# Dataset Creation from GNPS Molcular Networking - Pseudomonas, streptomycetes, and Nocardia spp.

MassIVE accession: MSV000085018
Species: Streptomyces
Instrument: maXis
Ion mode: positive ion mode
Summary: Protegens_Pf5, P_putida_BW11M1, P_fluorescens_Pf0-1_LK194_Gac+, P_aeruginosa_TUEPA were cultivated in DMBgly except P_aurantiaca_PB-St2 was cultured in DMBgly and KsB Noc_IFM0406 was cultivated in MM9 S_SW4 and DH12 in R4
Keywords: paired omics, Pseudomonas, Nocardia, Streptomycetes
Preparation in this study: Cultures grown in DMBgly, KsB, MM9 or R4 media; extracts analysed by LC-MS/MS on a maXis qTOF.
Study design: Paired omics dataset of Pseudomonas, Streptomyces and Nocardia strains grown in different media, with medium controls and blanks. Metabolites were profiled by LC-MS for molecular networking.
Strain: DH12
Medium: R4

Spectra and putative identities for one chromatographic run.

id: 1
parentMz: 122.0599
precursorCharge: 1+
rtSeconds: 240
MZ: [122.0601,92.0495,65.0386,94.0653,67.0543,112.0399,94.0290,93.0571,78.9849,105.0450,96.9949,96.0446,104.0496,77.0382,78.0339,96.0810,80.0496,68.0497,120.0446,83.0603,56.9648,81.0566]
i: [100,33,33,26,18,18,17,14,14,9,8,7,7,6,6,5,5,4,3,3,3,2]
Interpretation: The ion is C7H8NO+.
Assigned peaks: m/z 65.0386 C5H5+; m/z 67.0543 C5H7+; m/z 68.0497 C4H6N+; m/z 77.0382 C6H5+; m/z 78.0339 C5H4N+; m/z 80.0496 C5H6N+; m/z 92.0495 C6H6N+; m/z 93.0571 C6H7N+•; m/z 94.0290 C5H4NO+; m/z 94.0653 C6H8N+; m/z 96.0446 C5H6NO+; m/z 104.0496 C7H6N+; m/z 122.0601 C7H8NO+ (precursor)

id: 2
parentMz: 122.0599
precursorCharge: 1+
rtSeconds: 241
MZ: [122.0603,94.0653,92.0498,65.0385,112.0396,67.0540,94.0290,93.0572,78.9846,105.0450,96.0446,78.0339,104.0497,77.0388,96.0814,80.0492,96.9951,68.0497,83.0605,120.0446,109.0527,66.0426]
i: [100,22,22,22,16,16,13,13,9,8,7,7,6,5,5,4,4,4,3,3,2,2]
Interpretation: The ion is C7H8NO+.
Assigned peaks: m/z 65.0385 C5H5+; m/z 67.0540 C5H7+; m/z 68.0497 C4H6N+; m/z 77.0388 C6H5+; m/z 78.0339 C5H4N+; m/z 80.0492 C5H6N+; m/z 92.0498 C6H6N+; m/z 93.0572 C6H7N+•; m/z 94.0290 C5H4NO+; m/z 94.0653 C6H8N+; m/z 96.0446 C5H6NO+; m/z 104.0497 C7H6N+; m/z 109.0527 C6H7NO+•; m/z 122.0603 C7H8NO+ (precursor)

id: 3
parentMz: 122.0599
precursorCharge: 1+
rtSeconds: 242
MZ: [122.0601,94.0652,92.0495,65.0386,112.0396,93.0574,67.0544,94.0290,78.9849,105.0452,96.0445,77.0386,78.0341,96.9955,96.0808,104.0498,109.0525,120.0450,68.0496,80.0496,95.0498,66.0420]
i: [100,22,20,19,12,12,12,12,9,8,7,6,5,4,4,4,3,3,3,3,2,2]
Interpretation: The ion is C7H8NO+.
Assigned peaks: m/z 65.0386 C5H5+; m/z 67.0544 C5H7+; m/z 68.0496 C4H6N+; m/z 77.0386 C6H5+; m/z 78.0341 C5H4N+; m/z 80.0496 C5H6N+; m/z 92.0495 C6H6N+; m/z 93.0574 C6H7N+•; m/z 94.0290 C5H4NO+; m/z 94.0652 C6H8N+; m/z 95.0498 C6H7O+; m/z 96.0445 C5H6NO+; m/z 104.0498 C7H6N+; m/z 109.0525 C6H7NO+•; m/z 122.0601 C7H8NO+ (precursor)

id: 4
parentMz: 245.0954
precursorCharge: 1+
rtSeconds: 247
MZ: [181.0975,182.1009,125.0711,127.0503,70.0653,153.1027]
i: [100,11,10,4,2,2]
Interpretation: Likely formula C10H16N2O3S ([M+H]+, ion C10H17N2O3S+). Likely class: Carboxylic acids and derivatives.
Assigned peaks: m/z 125.0711 C6H9N2O+; m/z 181.0975 C9H13N2O2+
Structure candidates for C10H16N2O3S [M+H]+, most likely first: Cyclo(L-Pro-OMet), C[S+]([O-])CCC1NC(=O)C2CCCN2C1=O (0.46); something else (0.54)

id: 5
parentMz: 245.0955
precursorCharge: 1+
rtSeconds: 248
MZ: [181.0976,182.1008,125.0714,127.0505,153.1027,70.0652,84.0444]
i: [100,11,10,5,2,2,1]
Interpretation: Likely formula C10H16N2O3S ([M+H]+, ion C10H17N2O3S+). Likely class: Carboxylic acids and derivatives.
Assigned peaks: m/z 125.0714 C6H9N2O+; m/z 127.0505 C5H7N2O2+; m/z 181.0976 C9H13N2O2+
Structure candidates for C10H16N2O3S [M+H]+, most likely first: Cyclo(L-Pro-OMet), C[S+]([O-])CCC1NC(=O)C2CCCN2C1=O (0.46); something else (0.54)

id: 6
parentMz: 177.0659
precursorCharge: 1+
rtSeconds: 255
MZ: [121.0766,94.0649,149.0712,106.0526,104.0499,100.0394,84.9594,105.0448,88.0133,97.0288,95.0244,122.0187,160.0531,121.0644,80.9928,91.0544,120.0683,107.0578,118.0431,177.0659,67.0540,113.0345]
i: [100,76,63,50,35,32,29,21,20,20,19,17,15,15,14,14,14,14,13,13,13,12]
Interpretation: The ion is C9H9N2O2+.
Assigned peaks: m/z 67.0540 C5H7+; m/z 91.0544 C7H7+; m/z 94.0649 C6H8N+; m/z 95.0244 C4H3N2O+; m/z 97.0288 C5H5O2+; m/z 100.0394 C4H6NO2+; m/z 104.0499 C7H6N+; m/z 105.0448 C6H5N2+; m/z 106.0526 C6H6N2+•; m/z 113.0345 C4H5N2O2+; m/z 120.0683 C7H8N2+•; m/z 121.0644 C8H9O+; m/z 121.0766 C7H9N2+; m/z 149.0712 C8H9N2O+; m/z 177.0659 C9H9N2O2+ (precursor)

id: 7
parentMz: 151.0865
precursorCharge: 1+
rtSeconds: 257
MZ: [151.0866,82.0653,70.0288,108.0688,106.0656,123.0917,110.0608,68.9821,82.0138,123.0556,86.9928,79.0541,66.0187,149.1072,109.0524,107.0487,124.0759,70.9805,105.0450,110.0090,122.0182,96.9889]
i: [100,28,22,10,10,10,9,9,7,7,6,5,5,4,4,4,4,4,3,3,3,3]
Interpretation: The ion is C8H11N2O+.
Assigned peaks: m/z 70.0288 C3H4NO+; m/z 79.0541 C6H7+; m/z 82.0653 C5H8N+; m/z 105.0450 C6H5N2+; m/z 106.0656 C7H8N+; m/z 107.0487 C7H7O+; m/z 108.0688 C6H8N2+•; m/z 109.0524 C6H7NO+•; m/z 110.0608 C6H8NO+; m/z 123.0556 C6H7N2O+; m/z 123.0917 C7H11N2+; m/z 124.0759 C7H10NO+; m/z 151.0866 C8H11N2O+ (precursor)

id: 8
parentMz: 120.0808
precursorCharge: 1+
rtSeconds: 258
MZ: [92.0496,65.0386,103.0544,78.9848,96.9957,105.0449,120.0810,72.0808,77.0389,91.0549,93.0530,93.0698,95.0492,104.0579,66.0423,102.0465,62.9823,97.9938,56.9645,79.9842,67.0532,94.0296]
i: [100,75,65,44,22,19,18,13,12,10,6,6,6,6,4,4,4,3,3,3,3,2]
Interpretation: The ion is C8H10N+. May be an in-source fragment.
Assigned peaks: m/z 65.0386 C5H5+; m/z 77.0389 C6H5+; m/z 91.0549 C7H7+; m/z 92.0496 C6H6N+; m/z 93.0698 C7H9+; m/z 103.0544 C8H7+; m/z 120.0810 C8H10N+ (precursor)

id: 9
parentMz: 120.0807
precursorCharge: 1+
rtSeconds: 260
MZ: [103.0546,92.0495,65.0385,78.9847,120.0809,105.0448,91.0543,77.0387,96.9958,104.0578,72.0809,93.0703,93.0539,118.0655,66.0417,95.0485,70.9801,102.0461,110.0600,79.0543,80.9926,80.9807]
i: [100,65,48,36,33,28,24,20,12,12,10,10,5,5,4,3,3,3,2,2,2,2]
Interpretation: The ion is C8H10N+. May be an in-source fragment.
Assigned peaks: m/z 65.0385 C5H5+; m/z 77.0387 C6H5+; m/z 91.0543 C7H7+; m/z 92.0495 C6H6N+; m/z 93.0703 C7H9+; m/z 103.0546 C8H7+; m/z 120.0809 C8H10N+ (precursor)

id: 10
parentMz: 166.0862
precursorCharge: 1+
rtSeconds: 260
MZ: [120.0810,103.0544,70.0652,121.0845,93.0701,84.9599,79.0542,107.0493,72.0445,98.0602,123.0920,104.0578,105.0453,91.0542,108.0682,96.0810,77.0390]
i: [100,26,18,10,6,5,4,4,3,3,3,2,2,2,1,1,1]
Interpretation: [M+H]+, C9H11NO2, NC(Cc1ccccc1)C(=O)O, Phenylalanine [level 2]. Belongs to Organic acids and derivatives > Carboxylic acids and derivatives.
Assigned peaks: m/z 77.0390 C6H5+ phenyl; m/z 79.0542 C6H7+ from *c1ccccc1; m/z 91.0542 C7H7+ benzyl/tropylium; m/z 93.0701 C7H9+ from *Cc1ccccc1; m/z 103.0544 C8H7+; m/z 107.0493 C7H7O+; m/z 120.0810 C8H10N+ phenylalanine immonium

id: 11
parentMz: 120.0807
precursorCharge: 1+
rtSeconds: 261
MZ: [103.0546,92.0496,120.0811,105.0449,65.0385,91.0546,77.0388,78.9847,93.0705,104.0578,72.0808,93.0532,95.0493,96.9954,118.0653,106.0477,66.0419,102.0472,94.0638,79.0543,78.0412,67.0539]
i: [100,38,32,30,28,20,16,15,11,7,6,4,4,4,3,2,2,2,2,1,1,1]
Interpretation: The ion is C8H10N+. May be an in-source fragment.
Assigned peaks: m/z 65.0385 C5H5+; m/z 77.0388 C6H5+; m/z 91.0546 C7H7+; m/z 92.0496 C6H6N+; m/z 93.0705 C7H9+; m/z 103.0546 C8H7+; m/z 120.0811 C8H10N+ (precursor)

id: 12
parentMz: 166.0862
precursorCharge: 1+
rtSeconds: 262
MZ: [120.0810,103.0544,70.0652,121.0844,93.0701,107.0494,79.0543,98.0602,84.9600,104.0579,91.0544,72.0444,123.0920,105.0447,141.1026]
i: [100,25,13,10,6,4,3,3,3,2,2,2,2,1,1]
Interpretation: Neutral formula C9H11NO2 ([M+H]+); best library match Phenylalanine, SMILES C(=O)(O)C(N)Cc1ccccc1. Class: Carboxylic acids and derivatives.
Assigned peaks: m/z 79.0543 C6H7+ from *c1ccccc1; m/z 91.0544 C7H7+ benzyl/tropylium; m/z 93.0701 C7H9+ from *Cc1ccccc1; m/z 103.0544 C8H7+; m/z 107.0494 C7H7O+; m/z 120.0810 C8H10N+ phenylalanine immonium

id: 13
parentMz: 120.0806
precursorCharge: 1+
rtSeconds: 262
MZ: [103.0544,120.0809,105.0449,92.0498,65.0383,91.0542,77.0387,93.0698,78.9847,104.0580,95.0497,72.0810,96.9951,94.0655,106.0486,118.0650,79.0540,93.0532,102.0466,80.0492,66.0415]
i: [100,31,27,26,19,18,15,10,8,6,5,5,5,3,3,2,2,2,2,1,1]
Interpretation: The ion is C8H10N+. May be an in-source fragment.
Assigned peaks: m/z 65.0383 C5H5+; m/z 77.0387 C6H5+; m/z 91.0542 C7H7+; m/z 92.0498 C6H6N+; m/z 93.0698 C7H9+; m/z 103.0544 C8H7+; m/z 120.0809 C8H10N+ (precursor)

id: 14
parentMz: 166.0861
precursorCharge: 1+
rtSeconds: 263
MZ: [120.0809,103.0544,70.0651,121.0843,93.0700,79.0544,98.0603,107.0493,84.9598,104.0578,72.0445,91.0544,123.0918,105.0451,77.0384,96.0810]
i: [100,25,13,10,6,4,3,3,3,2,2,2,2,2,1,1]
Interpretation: [M+H]+, C9H11NO2, NC(Cc1ccccc1)C(=O)O, Phenylalanine [level 2].
Assigned peaks: m/z 77.0384 C6H5+ phenyl; m/z 79.0544 C6H7+ from *c1ccccc1; m/z 91.0544 C7H7+ benzyl/tropylium; m/z 93.0700 C7H9+ from *Cc1ccccc1; m/z 103.0544 C8H7+; m/z 107.0493 C7H7O+; m/z 120.0809 C8H10N+ phenylalanine immonium

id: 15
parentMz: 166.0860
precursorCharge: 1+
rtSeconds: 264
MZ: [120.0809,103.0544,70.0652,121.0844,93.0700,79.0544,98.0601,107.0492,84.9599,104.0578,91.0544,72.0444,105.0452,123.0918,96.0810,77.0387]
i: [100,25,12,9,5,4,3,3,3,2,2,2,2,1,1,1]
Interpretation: Phenylalanine, C9H11NO2, [M+H]+, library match (level 2). SMILES C(c1ccccc1)C(N)C(=O)O. Class: Organic acids and derivatives / Carboxylic acids and derivatives.
Assigned peaks: m/z 77.0387 C6H5+ phenyl; m/z 79.0544 C6H7+ from *c1ccccc1; m/z 91.0544 C7H7+ benzyl/tropylium; m/z 93.0700 C7H9+ from *Cc1ccccc1; m/z 103.0544 C8H7+; m/z 107.0492 C7H7O+; m/z 120.0809 C8H10N+ phenylalanine immonium

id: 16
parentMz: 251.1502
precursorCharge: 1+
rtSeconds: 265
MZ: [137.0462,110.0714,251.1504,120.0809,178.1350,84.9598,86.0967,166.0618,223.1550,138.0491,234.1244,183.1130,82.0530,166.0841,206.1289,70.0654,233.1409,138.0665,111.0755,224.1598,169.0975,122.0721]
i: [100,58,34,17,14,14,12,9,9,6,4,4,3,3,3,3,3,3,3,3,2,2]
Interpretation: Likely formula C12H18N4O2 ([M+H]+, ion C12H19N4O2+).
Assigned peaks: m/z 86.0967 C5H12N+; m/z 110.0714 C5H8N3+; m/z 120.0809 C8H10N+; m/z 137.0462 C5H5N4O+; m/z 166.0618 C7H8N3O2+; m/z 178.1350 C10H16N3+; m/z 223.1550 C11H19N4O+; m/z 234.1244 C12H16N3O2+; m/z 251.1504 C12H19N4O2+ (precursor)
Structure candidates for C12H18N4O2 [M+H]+, most likely first: Cyclo(histidyl-leucyl), CC(C)CC1NC(=O)C(Cc2cnc[nH]2)NC1=O (0.19); something else (0.81)

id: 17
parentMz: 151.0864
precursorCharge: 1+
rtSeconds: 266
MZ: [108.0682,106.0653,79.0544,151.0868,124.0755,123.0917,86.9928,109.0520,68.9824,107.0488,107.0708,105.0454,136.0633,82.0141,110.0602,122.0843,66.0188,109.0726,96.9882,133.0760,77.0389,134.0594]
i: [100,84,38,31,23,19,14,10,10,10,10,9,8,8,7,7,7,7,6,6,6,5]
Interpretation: The ion is C8H11N2O+.
Assigned peaks: m/z 77.0389 C6H5+; m/z 79.0544 C6H7+; m/z 105.0454 C6H5N2+; m/z 106.0653 C7H8N+; m/z 107.0488 C7H7O+; m/z 108.0682 C6H8N2+•; m/z 109.0520 C6H7NO+•; m/z 110.0602 C6H8NO+; m/z 123.0917 C7H11N2+; m/z 124.0755 C7H10NO+; m/z 133.0760 C8H9N2+; m/z 134.0594 C8H8NO+; m/z 151.0868 C8H11N2O+ (precursor)

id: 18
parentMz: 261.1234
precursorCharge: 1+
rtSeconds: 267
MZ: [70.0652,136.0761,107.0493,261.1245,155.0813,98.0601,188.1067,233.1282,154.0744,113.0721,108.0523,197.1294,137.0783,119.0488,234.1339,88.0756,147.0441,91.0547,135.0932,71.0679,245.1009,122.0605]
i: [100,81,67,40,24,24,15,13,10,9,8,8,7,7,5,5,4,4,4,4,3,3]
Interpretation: Formula C14H16N2O3, ion [M+H]+. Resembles cyclo(tyrosyl-prolyl) (O=C1C(Cc2ccc(O)cc2)N=C(O)C2CCCN12) but not peak for peak; possibly an isomer. Belongs to Organic acids and derivatives > Carboxylic acids and derivatives.
Assigned peaks: m/z 70.0652 C4H8N+; m/z 98.0601 C5H8NO+; m/z 107.0493 C7H7O+; m/z 113.0721 C5H9N2O+; m/z 119.0488 C8H7O+; m/z 136.0761 C8H10NO+; m/z 147.0441 C9H7O2+; m/z 155.0813 C7H11N2O2+; m/z 188.1067 C12H14NO+; m/z 233.1282 C13H17N2O2+; m/z 261.1245 C14H17N2O3+ (precursor)

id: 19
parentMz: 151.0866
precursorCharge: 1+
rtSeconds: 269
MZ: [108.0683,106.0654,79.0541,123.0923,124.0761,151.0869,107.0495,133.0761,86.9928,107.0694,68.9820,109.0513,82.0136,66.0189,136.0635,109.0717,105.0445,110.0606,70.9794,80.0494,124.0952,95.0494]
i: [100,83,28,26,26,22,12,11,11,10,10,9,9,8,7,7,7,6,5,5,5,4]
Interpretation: Likely formula C8H10N2O ([M+H]+, ion C8H11N2O+).
Assigned peaks: m/z 79.0541 C6H7+; m/z 80.0494 C5H6N+; m/z 95.0494 C6H7O+; m/z 105.0445 C6H5N2+; m/z 106.0654 C7H8N+; m/z 107.0495 C7H7O+; m/z 108.0683 C6H8N2+•; m/z 110.0606 C6H8NO+; m/z 123.0923 C7H11N2+; m/z 124.0761 C7H10NO+; m/z 133.0761 C8H9N2+; m/z 151.0869 C8H11N2O+ (precursor)

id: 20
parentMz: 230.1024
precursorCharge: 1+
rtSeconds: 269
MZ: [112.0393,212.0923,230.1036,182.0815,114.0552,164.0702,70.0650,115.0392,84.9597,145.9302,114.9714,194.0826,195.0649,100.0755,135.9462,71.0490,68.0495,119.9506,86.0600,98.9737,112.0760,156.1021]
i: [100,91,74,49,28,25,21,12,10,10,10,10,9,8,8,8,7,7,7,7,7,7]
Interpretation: The ion is C10H16NO5+.
Assigned peaks: m/z 68.0495 C4H6N+; m/z 70.0650 C4H8N+; m/z 71.0490 C4H7O+; m/z 86.0600 C4H8NO+; m/z 100.0755 C5H10NO+; m/z 112.0393 C5H6NO2+; m/z 112.0760 C6H10NO+; m/z 114.0552 C5H8NO2+; m/z 115.0392 C5H7O3+; m/z 156.1021 C8H14NO2+; m/z 164.0702 C9H10NO2+; m/z 182.0815 C9H12NO3+; m/z 195.0649 C10H11O4+; m/z 212.0923 C10H14NO4+; m/z 230.1036 C10H16NO5+ (precursor)

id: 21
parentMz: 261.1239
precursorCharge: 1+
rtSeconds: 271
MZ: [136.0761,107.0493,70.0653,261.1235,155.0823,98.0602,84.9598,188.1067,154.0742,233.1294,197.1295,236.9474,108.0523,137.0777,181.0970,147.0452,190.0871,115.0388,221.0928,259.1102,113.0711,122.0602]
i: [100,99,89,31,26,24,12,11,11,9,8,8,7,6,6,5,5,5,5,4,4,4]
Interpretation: C14H16N2O3, [M+H]+: cyclo(tyrosyl-prolyl) or an isomer (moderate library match). O=C1C(Cc2ccc(O)cc2)N=C(O)C2CCCN12. Class: Organic acids and derivatives > Carboxylic acids and derivatives.
Assigned peaks: m/z 70.0653 C4H8N+; m/z 98.0602 C5H8NO+; m/z 107.0493 C7H7O+; m/z 113.0711 C5H9N2O+; m/z 136.0761 C8H10NO+; m/z 147.0452 C9H7O2+; m/z 154.0742 C7H10N2O2+•; m/z 155.0823 C7H11N2O2+; m/z 188.1067 C12H14NO+; m/z 233.1294 C13H17N2O2+; m/z 261.1235 C14H17N2O3+ (precursor)

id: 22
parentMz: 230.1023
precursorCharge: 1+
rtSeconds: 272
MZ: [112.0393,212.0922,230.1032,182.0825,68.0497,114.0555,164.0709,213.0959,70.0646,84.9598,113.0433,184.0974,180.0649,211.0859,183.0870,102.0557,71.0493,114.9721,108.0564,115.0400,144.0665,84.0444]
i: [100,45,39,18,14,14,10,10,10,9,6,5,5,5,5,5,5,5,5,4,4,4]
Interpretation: The ion is C10H16NO5+.
Assigned peaks: m/z 68.0497 C4H6N+; m/z 70.0646 C4H8N+; m/z 71.0493 C4H7O+; m/z 102.0557 C4H8NO2+; m/z 112.0393 C5H6NO2+; m/z 114.0555 C5H8NO2+; m/z 115.0400 C5H7O3+; m/z 144.0665 C6H10NO3+; m/z 164.0709 C9H10NO2+; m/z 180.0649 C9H10NO3+; m/z 182.0825 C9H12NO3+; m/z 184.0974 C9H14NO3+; m/z 212.0922 C10H14NO4+; m/z 230.1032 C10H16NO5+ (precursor)

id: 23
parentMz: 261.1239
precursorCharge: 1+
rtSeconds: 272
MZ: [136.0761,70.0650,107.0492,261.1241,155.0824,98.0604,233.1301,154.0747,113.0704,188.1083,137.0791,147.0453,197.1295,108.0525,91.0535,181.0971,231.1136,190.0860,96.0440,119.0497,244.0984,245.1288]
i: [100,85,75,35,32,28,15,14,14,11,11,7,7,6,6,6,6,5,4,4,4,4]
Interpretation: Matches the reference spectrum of cyclo(tyrosyl-prolyl). Formula C14H16N2O3, ion [M+H]+, structure O=C1C(Cc2ccc(O)cc2)N=C(O)C2CCCN12.
Assigned peaks: m/z 70.0650 C4H8N+ pyrrolinium (proline/pyrrolidine immonium); m/z 98.0604 C5H8NO+; m/z 107.0492 C7H7O+ hydroxybenzyl; m/z 113.0704 C5H9N2O+; m/z 119.0497 C8H7O+; m/z 136.0761 C8H10NO+ tyrosine immonium; m/z 147.0453 C9H7O2+; m/z 154.0747 C7H10N2O2+•; m/z 155.0824 C7H11N2O2+ from *C1N=C(O)C2CCCN2C1=O; m/z 188.1083 C12H14NO+; m/z 261.1241 C14H17N2O3+ (precursor)

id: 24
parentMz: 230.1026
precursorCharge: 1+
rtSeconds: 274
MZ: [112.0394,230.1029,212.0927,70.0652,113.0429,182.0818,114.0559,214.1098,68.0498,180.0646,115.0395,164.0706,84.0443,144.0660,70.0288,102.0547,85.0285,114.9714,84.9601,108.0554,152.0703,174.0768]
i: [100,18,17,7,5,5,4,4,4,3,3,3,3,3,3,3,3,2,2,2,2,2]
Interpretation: The ion is C10H16NO5+.
Assigned peaks: m/z 70.0652 C4H8N+; m/z 112.0394 C5H6NO2+; m/z 182.0818 C9H12NO3+; m/z 212.0927 C10H14NO4+; m/z 230.1029 C10H16NO5+ (precursor)

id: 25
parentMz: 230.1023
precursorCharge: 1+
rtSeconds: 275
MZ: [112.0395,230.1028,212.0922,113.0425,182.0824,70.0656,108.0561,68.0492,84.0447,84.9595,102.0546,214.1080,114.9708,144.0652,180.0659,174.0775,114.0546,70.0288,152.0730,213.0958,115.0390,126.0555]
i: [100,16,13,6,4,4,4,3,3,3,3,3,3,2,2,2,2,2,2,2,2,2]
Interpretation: The ion is C10H16NO5+.
Assigned peaks: m/z 112.0395 C5H6NO2+; m/z 212.0922 C10H14NO4+; m/z 230.1028 C10H16NO5+ (precursor)
